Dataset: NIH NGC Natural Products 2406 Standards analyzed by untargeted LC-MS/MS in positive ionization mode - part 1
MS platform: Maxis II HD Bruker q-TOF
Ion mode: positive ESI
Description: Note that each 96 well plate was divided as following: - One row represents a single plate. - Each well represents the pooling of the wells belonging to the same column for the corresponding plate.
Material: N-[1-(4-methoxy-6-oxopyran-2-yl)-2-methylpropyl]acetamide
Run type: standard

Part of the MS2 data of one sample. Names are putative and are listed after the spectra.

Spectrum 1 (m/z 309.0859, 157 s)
263.081,"100.00" "C16H11N2O2+" / 206.082,"46.29" / 281.092,"36.74" "C16H13N2O3+" / 205.076,"35.77" "C14H9N2+"
309.087,"25.73" "precursor" / 180.081,"20.31" "C13H10N+" / 233.114,"15.92" / 235.087,"11.64" "C15H11N2O+"
204.069,"10.14" / 216.068,"9.31" / 236.093,"7.92" / 291.080,"7.57"
264.085,"7.34" / 217.072,"7.02" / 207.083,"6.81" / 157.011,"6.49"
208.074,"6.09" / 234.079,"5.99" / 150.042,"5.73" / 232.064,"5.63"
207.105,"5.49" / 74.929,"5.34" / 218.064,"5.20" / 152.066,"5.05"
181.079,"4.95" / 217.024,"4.53" / 170.956,"4.22" / 141.124,"4.01"
216.040,"3.91" / 195.069,"3.89" / 178.064,"3.88" / 123.115,"3.84"
233.069,"3.70" / 221.068,"3.60" / 149.131,"3.49" / 194.079,"3.45"
Spectrum 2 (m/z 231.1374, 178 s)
105.070,"100.00" "C8H9+" / 179.068,"94.48" / 175.074,"86.82" "C11H11O2+" / 133.064,"66.50" "C9H9O+"
161.059,"57.86" "C10H9O2+" / 189.090,"40.65" "C12H13O2+" / 103.054,"24.58" "C8H7+" / 116.062,"20.17"
128.061,"18.08" / 129.071,"14.44" "C10H9+" / 105.044,"14.34" / 115.053,"11.58" "C9H7+"
106.074,"11.51" / 79.057,"10.60" / 231.135,"10.38" / 104.059,"10.29"
119.086,"8.41" "C9H11+" / 129.056,"8.20" / 131.092,"7.10" / 155.055,"5.94"
153.078,"5.66" / 91.052,"5.47" / 132.057,"5.36" / 187.154,"5.00"
147.078,"4.65" / 162.057,"4.41" / 116.969,"4.32" / 115.037,"4.20"
174.095,"4.16" / 120.085,"4.06" / 95.056,"3.87" / 132.958,"3.83"
134.068,"3.66" / 142.073,"3.64" / 130.080,"3.60" / 180.071,"3.55"
Spectrum 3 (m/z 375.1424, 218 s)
245.079,"100.00" "C14H13O4+" / 217.084,"48.66" "C13H13O3+" / 375.144,"38.48" "precursor" / 287.091,"30.18" "C16H15O5+"
227.071,"20.47" "C14H11O3+" / 176.045,"16.28" / 191.034,"16.03" "C10H7O4+" / 315.121,"13.12" "C18H19O5+"
246.082,"10.25" / 228.081,"5.79" / 207.025,"5.63" / 147.043,"5.16" "C9H7O2+"
288.095,"4.94" / 175.037,"4.41" / 177.053,"4.15" "C10H9O3+" / 229.037,"3.78"
189.016,"3.71" / 189.090,"3.61" / 173.115,"3.45" / 145.024,"3.34"
171.074,"3.32" / 109.104,"3.16"
Spectrum 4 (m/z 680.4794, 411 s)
663.452,"100.00" "C42H64O4P+" / 495.264,"75.59" "C30H40O4P+" / 607.391,"54.83" "C38H56O4P+" / 439.201,"46.92" "C26H32O4P+"
551.326,"35.82" "C34H48O4P+" / 664.451,"31.79" "C41H63NO4P+" / 383.141,"30.91" "C22H24O4P+" / 496.270,"25.68"
608.393,"18.55" / 552.330,"14.09" / 440.205,"11.16" / 327.078,"9.29"
251.048,"3.33" / 147.114,"3.25" / 384.143,"3.13" / 497.274,"3.12"
Spectrum 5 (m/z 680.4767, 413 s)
663.447,"100.00" "C42H64O4P+" / 495.261,"74.41" "C30H40O4P+" / 607.388,"51.37" "C38H56O4P+" / 551.322,"49.24" "C34H48O4P+"
439.198,"41.04" / 383.135,"27.08" / 496.263,"25.56" / 664.448,"19.70"
608.388,"19.08" "C37H55NO4P+" / 327.073,"13.50" / 552.318,"9.59" "C33H47NO4P+" / 440.201,"7.15"
439.140,"3.98" / 147.115,"3.88" / 251.042,"3.84" / 551.204,"3.35"

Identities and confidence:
1 (309.0859): Likely formula C17H12N2O4 ([M+H]+, ion C17H13N2O4+).
Structure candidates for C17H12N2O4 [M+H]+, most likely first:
Flazin, O=C(O)c1cc2c([nH]c3ccccc32)c(-c2ccc(CO)o2)n1 0.52
O=C1c2ncccc2-c2[nH]c(=O)c3cc(CO)c(CO)cc3c21 0.03
something else 0.45
2 (231.1374): The ion is C15H19O2+.
3 (375.1424): Likely formula C20H22O7 ([M+H]+, ion C20H23O7+). Estimated probability 0.95.
Structure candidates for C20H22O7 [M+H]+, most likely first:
CC(=O)OC(C)(C)C1Oc2cc3oc(=O)ccc3cc2C1OC(=O)C(C)C 0.23
CC(=O)OC1c2cc3ccc(=O)oc3cc2OC1C(C)(C)OC(=O)C(C)C (in silico) 0.10
CC(=O)OC(C)(C)C1Oc2ccc3ccc(=O)oc3c2C1OC(=O)C(C)C 0.04
something else 0.63
4 (680.4794): The ion is C42H67NO4P+. Estimated probability 0.94.
5 (680.4767): The ion is C42H67NO4P+. Likely class: Organic phosphoric acids and derivatives.
